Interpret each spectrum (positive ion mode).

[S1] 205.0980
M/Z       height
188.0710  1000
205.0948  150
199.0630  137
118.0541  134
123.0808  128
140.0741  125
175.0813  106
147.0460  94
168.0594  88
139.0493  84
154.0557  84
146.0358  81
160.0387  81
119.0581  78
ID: Composition C11H13N2O2+; not identified further. (p = 0.93). Retention time: 51 s.
Peaks: 205.0948 precursor; 188.0710 C11H10NO2+ (NH3 lost); 160.0387 C9H6NO2+ (C2H7N lost); 139.0493 C6H7N2O2+ (C5H6 lost); 123.0808 C8H11O+ (C3H2N2O lost)

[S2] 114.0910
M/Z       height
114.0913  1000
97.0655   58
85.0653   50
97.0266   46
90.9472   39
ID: Composition C6H12NO+; not identified further. (p = 0.97). Retention time: 52 s.
Peaks: 114.0913 precursor; 97.0655 C6H9O+ (NH3 lost); 85.0653 C5H9O+ (CH3N lost)

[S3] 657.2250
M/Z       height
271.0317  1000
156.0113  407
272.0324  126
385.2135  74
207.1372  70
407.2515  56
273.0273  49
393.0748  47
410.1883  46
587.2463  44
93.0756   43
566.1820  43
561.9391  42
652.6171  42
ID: Formula only (level 4): C34H35F3N2O6S, [M+H]+. Retention time: 131 s.
Peaks: 207.1372 C13H19O2+; 156.0113 C6H6NO2S+

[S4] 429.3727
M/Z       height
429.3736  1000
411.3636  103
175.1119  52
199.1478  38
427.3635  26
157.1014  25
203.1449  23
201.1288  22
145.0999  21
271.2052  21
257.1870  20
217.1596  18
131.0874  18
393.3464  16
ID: Composition C29H49O2+; not identified further. (p = 0.99). Retention time: 501 s.
Peaks: 429.3736 precursor; 411.3636 C29H47O+ (H2O lost); 271.2052 C19H27O+ (C10H22O lost); 199.1478 C15H19+; 175.1119 C12H15O+; 157.1014 C12H13+
